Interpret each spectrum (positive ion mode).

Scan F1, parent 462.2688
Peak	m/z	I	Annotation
1	462.2675	50	C26H40NO4S+ precursor
2	338.2565	19
3	337.2530	62	C24H33O+
4	319.2425	40	C24H31+
5	227.1795	14	C17H23+
6	227.1433	24	C16H19O+
7	213.1644	19	C16H21+
8	209.1330	35	C16H17+
9	208.0643	26	C7H14NO4S+
10	199.1490	20	C15H19+
11	185.1333	13	C14H17+
12	159.1170	20	C12H15+
13	157.1013	13	C12H13+
14	150.0587	15
15	145.1016	15	C11H13+
16	133.1017	15	C10H13+
17	126.0224	100	C2H8NO3S+
18	119.0859	14	C9H11+
19	107.0858	18	C8H11+
20	95.0857	13	C7H11+
21	86.0966	24
22	81.0701	17	C6H9+
Result: Level 3: related to the [M+H-2H2O]+ ion of (((7a,12b)-7,12-dihydroxy-24-oxocholan-24-yl)amino)ethanesulfonic acid, CC(CCC(=O)NCCS(=O)(=O)O)C1CCC2C3C(O)CC4CCCCC4(C)C3CC(O)C12C, with -H2 (-2.0157 Da). Ion formula C26H40NO4S+. The formula is firmer than the structure. tR 186 s.

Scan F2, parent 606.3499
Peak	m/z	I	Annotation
1	359.1609	20	C19H23N2O5+
2	328.1870	17	C15H26N3O5+
3	279.1708	19	C15H23N2O3+
4	247.1446	9	C14H19N2O2+
5	229.1187	26	C10H17N2O4+
6	219.1495	12	C13H19N2O+
7	201.1239	10	C9H17N2O3+
8	186.1066	5
9	183.1136	7	C9H15N2O2+
10	180.1025	4	C10H14NO2+
11	136.0763	4	C8H10NO+
12	121.0847	6
13	120.0812	62	C8H10N+
14	86.0966	47	C5H12N+
15	72.0811	100	C4H10N+
16	70.0655	15	C4H8N+
Result: C30H48N5O8+; most likely C30H47N5O8 as [M+H]+. No structure assigned. Likely class: Polypeptides. tR 190 s.

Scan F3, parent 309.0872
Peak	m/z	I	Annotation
1	309.0873	92	C17H13N2O4+ precursor
2	282.0958	9
3	281.0924	45	C16H13N2O3+
4	264.0853	19
5	263.0818	100	C16H11N2O2+
6	206.0844	5
7	84.0810	10
Result: Composition C17H13N2O4+; not identified further. May be an in-source fragment. tR 193 s.

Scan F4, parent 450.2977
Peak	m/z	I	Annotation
1	450.2969	100	C24H40N3O5+ precursor
2	405.2955	7
3	404.2913	25	C23H38N3O3+
4	369.0652	13
5	156.0770	32	C6H10N3O2+
6	137.0465	6
7	126.0224	10
8	119.0859	5	C9H11+
9	112.0873	8	C5H10N3+
10	110.0716	74	C5H8N3+
11	109.1017	6	C8H13+
12	107.0858	7	C8H11+
13	105.0703	5	C8H9+
14	95.0857	6	C7H11+
15	95.0606	9	C5H7N2+
16	93.0701	5	C7H9+
17	86.0966	7	C5H12N+
18	84.0810	4	C5H10N+
19	83.0606	5	C4H7N2+
20	81.0702	7	C6H9+
21	69.0703	5	C5H9+
22	67.0546	5	C5H7+
Result: C24H40N3O5+; most likely C24H39N3O5 as [M+H]+. No structure assigned. Likely class: Carboxylic acids and derivatives. tR 200 s.

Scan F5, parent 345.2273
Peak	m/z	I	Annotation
1	293.2117	68
2	291.1959	70	C18H27O3+
3	275.2012	59
4	273.1853	58	C18H25O2+
5	173.1178	69	C9H17O3+
6	147.1174	51	C11H15+
7	136.1127	47
8	133.1018	49	C10H13+
9	125.0966	57	C8H13O+
10	121.1016	99	C9H13+
11	119.0860	63	C9H11+
12	109.1015	88	C8H13+
13	107.0858	85	C8H11+
14	105.0702	63	C8H9+
15	95.0857	92	C7H11+
16	93.0701	85	C7H9+
17	82.0654	44
18	81.0702	91	C6H9+
19	79.0545	45	C6H7+
20	69.0703	58	C5H9+
21	67.0546	100	C5H7+
22	57.0704	73	C4H9+
Result: Composition C18H33O6+; not identified further. tR 210 s.

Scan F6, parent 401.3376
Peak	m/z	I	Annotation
1	401.3381	100	C22H45N2O4+ precursor
2	384.3327	6
3	384.3094	7
4	383.3273	19	C22H43N2O3+
5	366.3008	20	C22H40NO3+
6	365.3169	13	C22H41N2O2+
7	348.2902	11	C22H38NO2+
8	267.2325	7	C17H31O2+
9	228.0482	20
10	147.1173	6	C11H15+
11	121.1017	7	C9H13+
12	109.1015	11	C8H13+
13	107.0859	8	C8H11+
14	105.0702	6	C8H9+
15	98.0603	8	C5H8NO+
16	95.0857	21	C7H11+
17	93.0701	7	C7H9+
18	81.0702	14	C6H9+
19	73.0652	10	C4H9O+
20	72.0812	67	C4H10N+
21	69.0703	6	C5H9+
22	67.0547	8	C5H7+
Result: C22H45N2O4+; most likely C22H44N2O4 as [M+H]+. No structure assigned. tR 215 s.

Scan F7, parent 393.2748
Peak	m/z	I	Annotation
1	393.2757	29	C22H37N2O4+ precursor
2	377.2307	20
3	375.2659	42	C22H35N2O3+
4	359.2698	16
5	357.2552	26	C22H33N2O2+
6	272.1285	21
7	271.1208	28
8	145.1017	18	C11H13+
9	121.1016	22	C9H13+
10	119.0859	15	C9H11+
11	109.1016	20	C8H13+
12	107.0858	22	C8H11+
13	105.0702	21	C8H9+
14	95.0857	32	C7H11+
15	93.0700	26	C7H9+
16	88.0759	17	C4H10NO+
17	87.0919	39	C4H11N2+
18	81.0701	32	C6H9+
19	79.0545	21	C6H7+
20	70.0655	100	C4H8N+
21	69.0703	15	C5H9+
22	67.0546	19	C5H7+
Result: Composition C22H37N2O4+; not identified further. tR 216 s.

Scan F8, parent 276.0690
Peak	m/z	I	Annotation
1	276.0695	53	C14H14NO3S+ precursor
2	259.0428	36	C14H11O3S+
3	244.0432	66	C13H10NO2S+
4	231.0478	88	C13H11O2S+
5	217.0323	100	C12H9O2S+
6	216.0480	30	C12H10NOS+
7	216.0246	25	C12H8O2S+•
8	202.0331	24
9	202.0090	18	C11H6O2S+•
10	200.0299	96	C12H8OS+•
11	147.1174	18
12	145.1016	17	C11H13+
13	133.1016	26
14	121.1016	20
15	119.0860	24	C9H11+
16	107.0858	26	C8H11+
17	105.0702	21	C8H9+
18	95.0857	22
19	93.0701	24	C7H9+
20	91.0544	27	C7H7+
21	81.0701	24	C6H9+
22	67.0547	20	C5H7+
Result: Composition C14H14NO3S+; not identified further. tR 216 s.

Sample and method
Source: Mus musculus
Acquired on: Q-Exactive
Material: feces
Genotype: Apoe knockout
Dataset: ApoEKO IHC mousegut
